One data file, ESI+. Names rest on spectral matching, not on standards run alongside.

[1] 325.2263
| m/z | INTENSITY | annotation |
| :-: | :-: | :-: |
| 84.080 | 17 |  |
| 86.097 | 87 | C5H12N+ |
| 91.054 | 100 | C7H7+ |
| 92.060 | 8 |  |
| 142.964 | 7 |  |
| 171.151 | 5 |  |
| 198.996 | 6 |  |
| 199.148 | 6 | C15H19+ |
| 233.168 | 33 |  |
| 234.167 | 12 |  |
| 242.986 | 14 |  |
| 244.987 | 10 |  |
| 246.965 | 8 |  |
| 260.980 | 11 |  |
| 262.995 | 6 |  |
| 270.975 | 9 |  |
| 284.000 | 14 |  |
| 325.226 | 24 | C21H29N2O+ precursor |
Identity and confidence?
The ion is C21H29N2O+. It comes off at 548 s.

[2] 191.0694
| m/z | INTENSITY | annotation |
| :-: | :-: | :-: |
| 77.039 | 9 | C6H5+ |
| 91.054 | 20 | C7H7+ |
| 102.046 | 39 | C8H6+• |
| 105.043 | 10 |  |
| 107.049 | 17 | C7H7O+ (loss of C4H4O2) |
| 115.054 | 30 | C9H7+ (loss of C2H4O3) |
| 116.058 | 9 |  |
| 117.069 | 11 | C9H9+ (loss of C2H2O3) |
| 121.028 | 13 | C7H5O2+ (loss of C4H6O) |
| 145.065 | 55 | C10H9O+ (loss of CH2O2) |
| 147.043 | 29 | C9H7O2+ (loss of C2H4O) |
| 155.060 | 14 |  |
| 162.064 | 9 |  |
| 163.075 | 25 | C10H11O2+ (loss of CO) |
| 173.059 | 25 | C11H9O2+ (loss of H2O) |
| 176.047 | 100 | C10H8O3+• |
| 177.050 | 12 |  |
| 191.070 | 85 | C11H11O3+ precursor |
What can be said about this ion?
The ion is C11H11O3+. It comes off at 541 s.

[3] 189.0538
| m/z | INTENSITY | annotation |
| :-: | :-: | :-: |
| 65.040 | 13 |  |
| 77.039 | 8 | C6H5+ |
| 89.038 | 35 | C7H5+ |
| 91.054 | 10 | C7H7+ (loss of C4H2O3) |
| 102.046 | 20 | C8H6+• |
| 115.054 | 50 | C9H7+ (loss of C2H2O3) |
| 117.069 | 7 | C9H9+ (loss of C2O3) |
| 121.028 | 100 | C7H5O2+ (loss of C4H4O) |
| 122.030 | 9 |  |
| 129.047 | 9 |  |
| 133.065 | 20 | C9H9O+ (loss of C2O2) |
| 145.063 | 7 |  |
| 147.044 | 13 | C9H7O2+ (loss of C2H2O) |
| 161.059 | 51 | C10H9O2+ (loss of CO) |
| 162.064 | 14 |  |
| 163.075 | 13 |  |
| 176.046 | 26 | C10H8O3+• |
| 189.054 | 66 | C11H9O3+ precursor |
Which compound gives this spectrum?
The ion is C11H9O3+. It comes off at 540 s.

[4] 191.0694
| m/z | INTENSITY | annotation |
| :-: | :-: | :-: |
| 77.039 | 11 | C6H5+ |
| 91.054 | 21 | C7H7+ |
| 102.046 | 50 | C8H6+• |
| 105.044 | 7 |  |
| 107.050 | 10 | C7H7O+ (loss of C4H4O2) |
| 115.054 | 25 | C9H7+ (loss of C2H4O3) |
| 117.069 | 11 |  |
| 121.028 | 10 | C7H5O2+ (loss of C4H6O) |
| 129.042 | 7 |  |
| 131.049 | 13 | C9H7O+ (loss of C2H4O2) |
| 145.065 | 39 | C10H9O+ (loss of CH2O2) |
| 146.068 | 10 |  |
| 147.044 | 25 | C9H7O2+ (loss of C2H4O) |
| 163.074 | 21 | C10H11O2+ (loss of CO) |
| 173.060 | 38 | C11H9O2+ (loss of H2O) |
| 176.046 | 100 | C10H8O3+• |
| 177.050 | 12 |  |
| 191.070 | 92 | C11H11O3+ precursor |
Identity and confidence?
The ion is C11H11O3+. It comes off at 542 s.

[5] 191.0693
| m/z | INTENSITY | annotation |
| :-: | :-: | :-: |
| 77.038 | 15 | C6H5+ |
| 91.055 | 18 | C7H7+ |
| 102.046 | 46 | C8H6+• |
| 107.048 | 11 | C7H7O+ (loss of C4H4O2) |
| 115.054 | 19 | C9H7+ (loss of C2H4O3) |
| 116.058 | 12 |  |
| 117.069 | 9 | C9H9+ (loss of C2H2O3) |
| 121.029 | 8 | C7H5O2+ (loss of C4H6O) |
| 131.049 | 10 | C9H7O+ (loss of C2H4O2) |
| 145.064 | 43 | C10H9O+ (loss of CH2O2) |
| 147.043 | 18 | C9H7O2+ (loss of C2H4O) |
| 155.058 | 9 |  |
| 162.063 | 11 |  |
| 163.075 | 33 | C10H11O2+ (loss of CO) |
| 173.059 | 34 | C11H9O2+ (loss of H2O) |
| 176.046 | 100 | C10H8O3+• |
| 177.049 | 9 |  |
| 191.070 | 93 | C11H11O3+ precursor |
Annotation?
The ion is C11H11O3+. It comes off at 542 s.

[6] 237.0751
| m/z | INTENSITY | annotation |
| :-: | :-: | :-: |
| 77.038 | 6 | C6H5+ |
| 79.055 | 3 |  |
| 81.034 | 11 | C5H5O+ |
| 103.054 | 6 | C8H7+ |
| 105.044 | 4 |  |
| 107.013 | 9 |  |
| 107.049 | 14 | C7H7O+ |
| 109.029 | 10 | C6H5O2+ |
| 123.044 | 4 |  |
| 137.023 | 28 | C7H5O3+ |
| 138.027 | 5 |  |
| 149.059 | 4 | C9H9O2+ (loss of C3H4O3) |
| 163.038 | 39 | C9H7O3+ (loss of C3H6O2) |
| 164.043 | 3 |  |
| 177.054 | 100 | C10H9O3+ (loss of C2H4O2) |
| 178.059 | 14 |  |
| 205.049 | 5 | C11H9O4+ (loss of CH4O) |
Annotation?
C12H13O5+; most likely C12H12O5 as [M+H]+. No structure assigned. It comes off at 527 s.

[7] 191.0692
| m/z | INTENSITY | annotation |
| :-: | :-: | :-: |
| 77.039 | 13 | C6H5+ |
| 91.054 | 28 | C7H7+ |
| 102.046 | 47 | C8H6+• |
| 107.049 | 16 | C7H7O+ (loss of C4H4O2) |
| 115.054 | 26 | C9H7+ (loss of C2H4O3) |
| 117.069 | 9 |  |
| 121.028 | 9 | C7H5O2+ (loss of C4H6O) |
| 127.054 | 10 | C10H7+ (loss of CH2O2 + H2O) |
| 130.041 | 8 |  |
| 131.048 | 11 | C9H7O+ (loss of C2H4O2) |
| 145.064 | 48 | C10H9O+ (loss of CH2O2) |
| 147.044 | 29 | C9H7O2+ (loss of C2H4O) |
| 155.059 | 15 |  |
| 163.075 | 25 | C10H11O2+ (loss of CO) |
| 173.059 | 29 | C11H9O2+ (loss of H2O) |
| 176.047 | 100 | C10H8O3+• |
| 177.050 | 8 |  |
| 191.070 | 78 | C11H11O3+ precursor |
Which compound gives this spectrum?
The ion is C11H11O3+. It comes off at 545 s.

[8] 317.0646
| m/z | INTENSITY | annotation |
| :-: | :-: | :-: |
| 92.026 | 6 | C6H4O+• |
| 93.033 | 4 | C6H5O+ |
| 122.040 | 4 |  |
| 124.017 | 3 |  |
| 153.018 | 25 | C7H5O4+ |
| 154.021 | 3 |  |
| 173.057 | 4 |  |
| 189.055 | 3 | C11H9O3+ |
| 203.037 | 4 |  |
| 217.049 | 4 | C12H9O4+ |
| 228.040 | 5 | C13H8O4+• |
| 229.049 | 8 | C13H9O4+ (loss of C3H4O3) |
| 245.044 | 10 | C13H9O5+ (loss of C3H4O2) |
| 257.040 | 3 |  |
| 285.040 | 9 | C15H9O6+ (loss of CH4O) |
| 286.047 | 4 |  |
| 302.040 | 10 | C15H10O7+• |
| 317.064 | 100 | C16H13O7+ precursor |
What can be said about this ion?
C16H12O7, [M+H]+: Isorhamnetin or an isomer (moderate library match). COc1cc(-c2oc3cc(O)cc(O)c3c(=O)c2O)ccc1O The spectrum does not separate it from Tamarixetin (COc1ccc(-c2oc3cc(O)cc(O)c3c(=O)c2O)cc1O). It comes off at 525 s.

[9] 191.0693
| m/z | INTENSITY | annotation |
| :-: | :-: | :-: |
| 77.038 | 13 | C6H5+ |
| 91.054 | 26 | C7H7+ |
| 102.046 | 36 | C8H6+• |
| 107.049 | 18 | C7H7O+ (loss of C4H4O2) |
| 115.054 | 24 | C9H7+ (loss of C2H4O3) |
| 117.070 | 13 | C9H9+ (loss of C2H2O3) |
| 121.028 | 10 | C7H5O2+ (loss of C4H6O) |
| 130.042 | 9 |  |
| 131.048 | 9 | C9H7O+ (loss of C2H4O2) |
| 145.065 | 50 | C10H9O+ (loss of CH2O2) |
| 146.067 | 10 |  |
| 147.044 | 33 | C9H7O2+ (loss of C2H4O) |
| 155.060 | 14 |  |
| 163.075 | 30 | C10H11O2+ (loss of CO) |
| 173.059 | 33 | C11H9O2+ (loss of H2O) |
| 176.047 | 100 | C10H8O3+• |
| 177.051 | 16 |  |
| 191.070 | 99 | C11H11O3+ precursor |
Annotation?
The ion is C11H11O3+. It comes off at 545 s.

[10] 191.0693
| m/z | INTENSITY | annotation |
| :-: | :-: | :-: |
| 77.038 | 17 | C6H5+ |
| 91.054 | 30 | C7H7+ |
| 102.046 | 45 | C8H6+• |
| 103.051 | 9 |  |
| 105.044 | 11 |  |
| 107.049 | 11 | C7H7O+ (loss of C4H4O2) |
| 115.054 | 24 | C9H7+ (loss of C2H4O3) |
| 121.029 | 8 |  |
| 127.053 | 9 | C10H7+ (loss of CH2O2 + H2O) |
| 131.048 | 10 | C9H7O+ (loss of C2H4O2) |
| 145.064 | 58 | C10H9O+ (loss of CH2O2) |
| 147.044 | 32 | C9H7O2+ (loss of C2H4O) |
| 155.060 | 10 |  |
| 163.074 | 18 | C10H11O2+ (loss of CO) |
| 173.060 | 23 | C11H9O2+ (loss of H2O) |
| 176.046 | 100 | C10H8O3+• |
| 177.050 | 11 |  |
| 191.070 | 95 | C11H11O3+ precursor |
Annotation?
C11H11O3+; most likely C11H10O3 as [M+H]+. No structure assigned. It comes off at 546 s.

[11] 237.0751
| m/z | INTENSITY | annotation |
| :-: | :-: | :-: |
| 77.038 | 7 | C6H5+ |
| 79.054 | 7 | C6H7+ |
| 81.033 | 10 | C5H5O+ |
| 103.055 | 6 | C8H7+ |
| 107.013 | 3 |  |
| 107.049 | 8 | C7H7O+ |
| 109.027 | 7 |  |
| 137.024 | 21 | C7H5O3+ |
| 163.038 | 40 | C9H7O3+ (loss of C3H6O2) |
| 164.040 | 4 |  |
| 177.054 | 100 | C10H9O3+ (loss of C2H4O2) |
| 178.058 | 14 |  |
| 205.049 | 4 | C11H9O4+ (loss of CH4O) |
What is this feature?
C12H13O5+; most likely C12H12O5 as [M+H]+. No structure assigned. It comes off at 528 s.

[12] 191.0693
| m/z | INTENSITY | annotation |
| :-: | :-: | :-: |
| 77.038 | 18 | C6H5+ |
| 91.054 | 25 | C7H7+ |
| 102.047 | 30 | C8H6+• |
| 103.052 | 8 |  |
| 105.044 | 7 |  |
| 107.049 | 9 | C7H7O+ (loss of C4H4O2) |
| 115.053 | 31 | C9H7+ (loss of C2H4O3) |
| 117.070 | 13 | C9H9+ (loss of C2H2O3) |
| 130.041 | 7 |  |
| 135.080 | 10 | C9H11O+ (loss of C2O2) |
| 144.056 | 10 |  |
| 145.066 | 32 |  |
| 147.043 | 28 | C9H7O2+ (loss of C2H4O) |
| 155.059 | 15 |  |
| 163.075 | 25 | C10H11O2+ (loss of CO) |
| 173.058 | 33 |  |
| 176.047 | 100 | C10H8O3+• |
| 191.070 | 81 | C11H11O3+ precursor |
Identity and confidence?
C11H11O3+; most likely C11H10O3 as [M+H]+. No structure assigned. It comes off at 557 s.

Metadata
Organism: Nepenthes x ventrata
Mass spectrometer: Bruker Daltonics maXis series
Preparation in this study: Tissue powder extracted with MeOH:ammonium acetate buffer (polar) or MTBE:MeOH:water (lipid); UPLC-ESI-qTOF (Bruker maXis), positive mode, data-dependent MS/MS; polar extracts injected concentrated and 1:10 diluted.
Sample metadata: extract: polar (methanol buffer); method: concentrated injection, positive mode; time: 72 h; material: leaf blade; treatment: untreated (no prey)
Dataset: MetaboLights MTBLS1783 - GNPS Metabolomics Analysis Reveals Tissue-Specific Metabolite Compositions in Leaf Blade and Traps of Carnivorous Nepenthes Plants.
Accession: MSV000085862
